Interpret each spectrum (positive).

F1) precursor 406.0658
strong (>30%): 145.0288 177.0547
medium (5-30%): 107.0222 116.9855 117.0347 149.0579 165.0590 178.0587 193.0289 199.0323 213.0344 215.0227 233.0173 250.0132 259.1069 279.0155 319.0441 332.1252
No annotation. RT = 1.6 min

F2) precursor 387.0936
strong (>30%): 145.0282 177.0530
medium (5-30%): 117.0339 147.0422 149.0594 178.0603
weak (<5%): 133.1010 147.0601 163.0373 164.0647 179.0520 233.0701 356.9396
C16H19O11+; most likely C16H18O11 as [M+H]+. No structure assigned. (p = 0.97). RT = 1.5 min.
Fragment ions: 117.0339 = C8H5O+ | 145.0282 = C9H5O2+ | 147.0422 = C9H7O2+ | 149.0594 = C9H9O2+ | 177.0530 = C10H9O3+
Chance of each structure for C16H18O11 [M+H]+: O-Feruloylgalactaric acid, COc1cc(C=CC(=O)OC(C(=O)O)C(O)C(O)C(O)C(=O)O)ccc1O (0.30) | other (0.70)

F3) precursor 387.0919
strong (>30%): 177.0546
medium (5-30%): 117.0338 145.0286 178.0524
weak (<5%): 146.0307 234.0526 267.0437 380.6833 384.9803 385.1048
C16H19O11+; most likely C16H18O11 as [M+H]+. No structure assigned. (p = 0.97). RT = 1.5 min.
Fragment ions: 117.0338 = C8H5O+ | 145.0286 = C9H5O2+ | 177.0546 = C10H9O3+
Chance of each structure for C16H18O11 [M+H]+: O-Feruloylgalactaric acid, COc1cc(C=CC(=O)OC(C(=O)O)C(O)C(O)C(O)C(=O)O)ccc1O (0.30) | other (0.70)

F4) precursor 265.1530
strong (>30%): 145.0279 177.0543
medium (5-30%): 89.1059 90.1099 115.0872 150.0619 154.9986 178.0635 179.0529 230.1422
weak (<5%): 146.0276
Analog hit: Diferuloyl putrescine | COc1cc(C=CC(=O)NCCCCNC(=O)C=Cc2ccc(O)c(OC)c2)ccc1O | [M+H]+ | delta -176.0473 | -C10H8O3. Ion C14H21N2O3+, neutral C14H20N2O3. The link is tentative. RT = 1.3 min.
Fragment ions: 89.1059 = C4H13N2+ | 115.0872 = C5H11N2O+ | 145.0279 = C9H5O2+ | 177.0543 = C10H9O3+ (loss of C4H12N2)

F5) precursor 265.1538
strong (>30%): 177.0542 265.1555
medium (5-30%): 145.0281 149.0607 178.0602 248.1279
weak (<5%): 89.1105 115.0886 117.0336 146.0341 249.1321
[M+H]+, C14H20N2O3, COc1cc(C=CC(=O)NCCCCN)ccc1O, Feruloylputrescine [level 2]. (Phenylpropanoids and polyketides > Cinnamic acids and derivatives). RT = 1.5 min.
Fragment ions: 117.0336 = C8H5O+ | 145.0281 = C9H5O2+ | 149.0607 = C9H9O2+ (piece *C=Cc1ccc(O)c(OC)c1) | 177.0542 = C10H9O3+ feruloyl acylium | 248.1279 = C14H18NO3+ (loss of NH3) | 265.1555 = C14H21N2O3+ (precursor)

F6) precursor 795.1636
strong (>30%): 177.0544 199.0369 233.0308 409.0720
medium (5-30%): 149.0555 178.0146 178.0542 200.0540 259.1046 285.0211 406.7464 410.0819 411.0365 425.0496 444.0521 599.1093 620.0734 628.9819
The ion is C32H36NaO22+. (p = 0.97). RT = 1.7 min.
Fragment ions: 149.0555 = C7H10NaO2+ | 177.0544 = C10H9O3+
Chance of each structure for C16H18O11 [2M+Na]+: O-Feruloylgalactaric acid, COc1cc(C=CC(=O)OC(C(=O)O)C(O)C(O)C(O)C(=O)O)ccc1O (0.30) | other (0.70)

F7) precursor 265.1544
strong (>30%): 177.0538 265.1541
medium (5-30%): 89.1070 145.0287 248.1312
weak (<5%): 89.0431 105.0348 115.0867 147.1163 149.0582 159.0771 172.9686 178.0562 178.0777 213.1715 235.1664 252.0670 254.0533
C14H20N2O3, seen as [M+H]+; assigned to Feruloylputrescine, COc1cc(C=CC(=O)NCCCCN)ccc1O. Class: Cinnamic acids and derivatives. (p = 0.94). RT = 1.3 min.
Fragment ions: 89.1070 = C4H13N2+ (piece *NCCCCN) | 115.0867 = C5H11N2O+ (piece *C(=O)NCCCCN) | 145.0287 = C9H5O2+ | 147.1163 = C11H15+ | 149.0582 = C9H9O2+ (piece *C=Cc1ccc(O)c(OC)c1) | 159.0771 = C6H11N2O3+ | 177.0538 = C10H9O3+ feruloyl acylium | 265.1541 = C14H21N2O3+ (precursor)
Chance of each structure for C14H20N2O3 [M+H]+: Feruloylputrescine, COc1cc(C=CC(=O)NCCCCN)ccc1O (0.94) | other (0.06)

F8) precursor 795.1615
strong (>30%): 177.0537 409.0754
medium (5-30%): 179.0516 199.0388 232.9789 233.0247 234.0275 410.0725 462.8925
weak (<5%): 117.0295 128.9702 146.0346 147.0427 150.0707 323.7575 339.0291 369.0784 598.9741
The ion is C32H36NaO22+. Class: Organooxygen compounds. (p = 0.97). RT = 1.5 min.
Fragment ions: 117.0295 = C6H6NaO+ | 177.0537 = C10H9O3+ | 199.0388 = C12H7O3+ | 232.9789 = C3H5O12+

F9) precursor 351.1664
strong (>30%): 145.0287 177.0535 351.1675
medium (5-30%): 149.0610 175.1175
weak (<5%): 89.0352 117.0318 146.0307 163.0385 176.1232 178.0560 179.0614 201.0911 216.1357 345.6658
Level 3: related to the [M+H]+ ion of Feruloyl agmatine, COc1cc(C=CC(=O)NCCCCN=C(N)N)ccc1O, with +CO2 (+43.9898 Da). Formula C16H22N4O5, [M+H]+. The scaffold is a hypothesis. RT = 1.5 min.
Fragment ions: 145.0287 = C9H5O2+ | 175.1175 = C6H15N4O2+ | 177.0535 = C10H9O3+

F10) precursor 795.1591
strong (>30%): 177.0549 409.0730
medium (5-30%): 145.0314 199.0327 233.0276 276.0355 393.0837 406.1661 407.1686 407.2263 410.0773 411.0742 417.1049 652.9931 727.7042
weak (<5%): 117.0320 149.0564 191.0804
The ion is C32H36NaO22+. Class: Organooxygen compounds. (p = 0.97). RT = 1.7 min.
Fragment ions: 149.0564 = C7H10NaO2+ | 177.0549 = C10H9O3+

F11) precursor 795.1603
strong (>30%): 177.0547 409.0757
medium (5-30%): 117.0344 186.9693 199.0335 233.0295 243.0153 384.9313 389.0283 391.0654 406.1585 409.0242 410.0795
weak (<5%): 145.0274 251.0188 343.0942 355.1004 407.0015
The ion is C32H36NaO22+. Class: Organooxygen compounds. (p = 0.97). RT = 1.6 min.
Fragment ions: 117.0344 = C8H5O+ | 145.0274 = C9H5O2+ | 177.0547 = C10H9O3+ | 233.0295 = C8H9O8+ | 251.0188 = C11H7O7+ | 384.9313 = C3H6NaO20+

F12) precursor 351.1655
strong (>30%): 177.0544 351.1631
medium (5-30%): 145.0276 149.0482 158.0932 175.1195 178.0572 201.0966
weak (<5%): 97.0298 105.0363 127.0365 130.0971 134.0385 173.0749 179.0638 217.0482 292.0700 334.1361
C16H23N4O5+; most likely C16H22N4O5 as [M+H]+. No structure assigned. Class: Carboxylic acids and derivatives. (p = 0.95). RT = 1.4 min.
Fragment ions: 130.0971 = C5H12N3O+ | 145.0276 = C9H5O2+ | 177.0544 = C10H9O3+ | 201.0966 = C7H13N4O3+
Chance of each structure for C16H22N4O5 [M+H]+: COc1cc(C=CC(=O)NC(CCCNC(=N)N)C(=O)O)ccc1O (in silico) (0.20) | COc1ccc(C=CC(=O)NC(CCCN=C(N)N)C(=O)O)cc1O (0.06) | other (0.74)

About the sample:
Source: Citrus sinensis
Instrument: maXis 4G
Sample metadata: extract: ethanol (100%); material: leaf
Dataset: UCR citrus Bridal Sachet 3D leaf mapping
